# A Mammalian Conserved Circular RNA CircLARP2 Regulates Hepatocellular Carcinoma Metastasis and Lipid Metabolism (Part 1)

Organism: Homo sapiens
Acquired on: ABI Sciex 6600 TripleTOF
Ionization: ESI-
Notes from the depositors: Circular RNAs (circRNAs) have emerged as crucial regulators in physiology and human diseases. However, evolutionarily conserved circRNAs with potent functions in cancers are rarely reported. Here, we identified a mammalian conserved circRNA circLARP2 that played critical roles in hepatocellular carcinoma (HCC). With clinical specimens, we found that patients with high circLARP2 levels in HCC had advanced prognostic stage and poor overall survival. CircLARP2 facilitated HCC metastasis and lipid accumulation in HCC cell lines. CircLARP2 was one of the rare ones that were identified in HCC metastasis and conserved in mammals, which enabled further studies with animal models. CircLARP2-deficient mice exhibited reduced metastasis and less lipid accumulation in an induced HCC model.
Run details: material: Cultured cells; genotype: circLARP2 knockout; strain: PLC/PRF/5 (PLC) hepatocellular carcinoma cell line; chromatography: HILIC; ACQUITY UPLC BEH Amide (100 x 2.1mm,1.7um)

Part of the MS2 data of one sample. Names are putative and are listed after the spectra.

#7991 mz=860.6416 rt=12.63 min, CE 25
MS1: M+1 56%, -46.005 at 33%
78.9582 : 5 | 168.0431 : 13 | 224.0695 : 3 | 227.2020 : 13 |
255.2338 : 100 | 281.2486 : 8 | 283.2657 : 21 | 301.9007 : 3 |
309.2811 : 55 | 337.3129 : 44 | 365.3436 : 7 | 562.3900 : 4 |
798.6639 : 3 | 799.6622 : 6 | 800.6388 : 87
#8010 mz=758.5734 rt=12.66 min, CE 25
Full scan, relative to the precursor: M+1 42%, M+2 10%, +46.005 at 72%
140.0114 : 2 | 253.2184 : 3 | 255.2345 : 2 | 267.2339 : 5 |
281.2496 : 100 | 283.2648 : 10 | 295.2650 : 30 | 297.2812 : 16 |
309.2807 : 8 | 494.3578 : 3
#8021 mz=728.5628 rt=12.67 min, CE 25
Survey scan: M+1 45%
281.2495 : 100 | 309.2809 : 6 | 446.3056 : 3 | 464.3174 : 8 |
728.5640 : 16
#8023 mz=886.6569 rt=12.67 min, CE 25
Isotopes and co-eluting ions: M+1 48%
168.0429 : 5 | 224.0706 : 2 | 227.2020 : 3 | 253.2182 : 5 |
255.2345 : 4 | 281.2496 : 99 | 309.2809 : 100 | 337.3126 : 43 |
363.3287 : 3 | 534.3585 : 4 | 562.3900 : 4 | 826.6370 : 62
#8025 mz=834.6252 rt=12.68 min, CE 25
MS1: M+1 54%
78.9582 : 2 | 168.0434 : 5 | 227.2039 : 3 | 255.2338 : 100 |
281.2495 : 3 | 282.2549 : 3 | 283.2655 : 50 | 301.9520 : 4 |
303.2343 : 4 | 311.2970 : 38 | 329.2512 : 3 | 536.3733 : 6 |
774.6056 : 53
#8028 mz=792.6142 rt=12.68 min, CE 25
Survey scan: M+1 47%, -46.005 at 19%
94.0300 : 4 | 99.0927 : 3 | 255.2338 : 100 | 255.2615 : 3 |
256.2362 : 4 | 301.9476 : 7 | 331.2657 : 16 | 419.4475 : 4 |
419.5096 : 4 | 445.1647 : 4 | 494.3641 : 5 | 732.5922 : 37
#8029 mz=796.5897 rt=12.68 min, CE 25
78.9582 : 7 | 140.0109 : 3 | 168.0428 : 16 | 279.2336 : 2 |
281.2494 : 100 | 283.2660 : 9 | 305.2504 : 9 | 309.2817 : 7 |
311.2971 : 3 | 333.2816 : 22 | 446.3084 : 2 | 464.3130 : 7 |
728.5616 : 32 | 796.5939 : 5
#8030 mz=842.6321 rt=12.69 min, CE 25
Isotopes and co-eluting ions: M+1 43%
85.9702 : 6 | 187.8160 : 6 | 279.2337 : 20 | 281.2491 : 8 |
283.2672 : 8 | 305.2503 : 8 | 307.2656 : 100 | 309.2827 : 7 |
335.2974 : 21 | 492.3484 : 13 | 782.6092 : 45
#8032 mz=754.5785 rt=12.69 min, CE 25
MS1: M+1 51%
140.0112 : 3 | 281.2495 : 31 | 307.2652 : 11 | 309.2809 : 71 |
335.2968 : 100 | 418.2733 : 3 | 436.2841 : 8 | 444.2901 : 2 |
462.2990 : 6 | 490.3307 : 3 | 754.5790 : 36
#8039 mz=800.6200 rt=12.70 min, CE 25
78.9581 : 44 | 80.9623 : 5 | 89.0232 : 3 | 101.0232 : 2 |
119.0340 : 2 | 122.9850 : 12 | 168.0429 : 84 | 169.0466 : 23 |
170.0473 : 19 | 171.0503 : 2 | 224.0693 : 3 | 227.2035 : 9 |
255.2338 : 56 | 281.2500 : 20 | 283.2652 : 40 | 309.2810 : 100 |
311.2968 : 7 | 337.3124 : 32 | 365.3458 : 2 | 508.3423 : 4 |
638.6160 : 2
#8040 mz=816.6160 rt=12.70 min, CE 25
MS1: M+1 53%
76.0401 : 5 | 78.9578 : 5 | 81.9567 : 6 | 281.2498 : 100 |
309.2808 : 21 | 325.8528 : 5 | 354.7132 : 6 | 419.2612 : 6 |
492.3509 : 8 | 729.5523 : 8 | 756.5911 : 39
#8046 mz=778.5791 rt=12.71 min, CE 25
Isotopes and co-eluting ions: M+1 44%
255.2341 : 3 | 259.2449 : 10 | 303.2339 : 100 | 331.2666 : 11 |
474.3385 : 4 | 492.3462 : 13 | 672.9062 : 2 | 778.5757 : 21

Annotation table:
7991 (860.6416): Composition C47H91NO10P-; not identified further. Likely class: Glycerophospholipids.
Peak assignments: 168.0431 C4H11NO4P-; 227.2020 C14H27O2-; 255.2338 C16H31O2-; 281.2486 C18H33O2-; 283.2657 C18H35O2-; 309.2811 C20H37O2-; 337.3129 C22H41O2-; 365.3436 C24H45O2-
8010 (758.5734): [M-H]- of PE 37:1, C42H82NO8P (rule-based lipid annotation).
Peak assignments: 267.2339 C17H31O2-; 281.2496 C18H33O2-; 283.2648 C18H35O2-; 295.2650 C19H35O2-; 297.2812 C19H37O2-; 309.2807 C20H37O2-
8021 (728.5628): Composition C41H79NO7P-; not identified further. (p = 1.00).
Peak assignments: 281.2495 C18H33O2-; 309.2809 C20H37O2-; 464.3174 C23H47NO6P-; 728.5640 C41H79NO7P- precursor
8023 (886.6569): PC 40:2, C48H92NO8P, [M+HCOO]-; phosphatidylcholine by its class-specific fragments.
Peak assignments: 168.0429 C4H11NO4P-; 253.2182 C16H29O2-; 255.2345 C16H31O2-; 281.2496 C18H33O2-; 309.2809 C20H37O2-; 337.3126 C22H41O2-; 534.3585 C27H53NO7P-; 562.3900 C29H57NO7P-; 826.6370 C47H89NO8P- (loss of C2H4O2)
8025 (834.6252): Level 3: PC 36:0 | C44H88NO8P | [M+HCOO]-.
Peak assignments: 168.0434 C4H11NO4P-; 255.2338 C16H31O2-; 283.2655 C18H35O2-; 303.2343 C20H31O2-; 311.2970 C20H39O2-; 536.3733 C27H55NO7P-; 774.6056 C43H85NO8P- (loss of C2H4O2)
8028 (792.6142): Composition C43H87NO9P-; not identified further. Likely class: Glycerophospholipids.
Peak assignments: 255.2338 C16H31O2-; 331.2657 C22H35O2-; 494.3641 C25H53NO6P-; 732.5922 C41H83NO7P- (loss of C2H4O2)
8029 (796.5897): Likely formula C45H84NO8P ([M-H]-, ion C45H83NO8P-). Likely class: Glycerophospholipids.
Peak assignments: 168.0428 C4H11NO4P-; 281.2494 C18H33O2-; 283.2660 C18H35O2-; 305.2504 C20H33O2-; 309.2817 C20H37O2-; 333.2816 C22H37O2-; 728.5616 C41H79NO7P- (loss of C4H4O); 796.5939 C45H83NO8P- precursor
8030 (842.6321): Likely formula C46H88NO7P ([M+HCOO]-, ion C47H89NO9P-). Likely class: Glycerophospholipids. (p = 0.93).
Peak assignments: 279.2337 C18H31O2-; 281.2491 C18H33O2-; 305.2503 C20H33O2-; 307.2656 C20H35O2-; 335.2974 C22H39O2-; 492.3484 C25H51NO6P-; 782.6092 C45H85NO7P- (loss of C2H4O2)
8032 (754.5785): Composition C43H81NO7P-; not identified further. Likely class: Glycerophospholipids.
Peak assignments: 281.2495 C18H33O2-; 307.2652 C20H35O2-; 309.2809 C20H37O2-; 335.2968 C22H39O2-; 436.2841 C21H43NO6P-; 754.5790 C43H81NO7P- precursor
8039 (800.6200): Lipid PE 40:1 (C45H88NO8P, [M-H]-); chains and positions are not fixed.
Peak assignments: 122.9850 C2H4O4P-; 168.0429 C4H11NO4P-; 255.2338 C16H31O2-; 281.2500 C18H33O2-; 283.2652 C18H35O2-; 309.2810 C20H37O2-; 311.2968 C20H39O2-; 337.3124 C22H41O2-
8040 (816.6160): Likely formula C44H86NO7P ([M+HCOO]-, ion C45H87NO9P-). Likely class: Glycerophospholipids. (p = 0.96).
Peak assignments: 76.0401 C2H6NO2-; 281.2498 C18H33O2-; 309.2808 C20H37O2-; 419.2612 C28H35O3-
8046 (778.5791): Likely formula C45H82NO7P ([M-H]-, ion C45H81NO7P-). (p = 0.99).
Peak assignments: 259.2449 C19H31-; 303.2339 C20H31O2-; 492.3462 C25H51NO6P-; 778.5757 C45H81NO7P- precursor
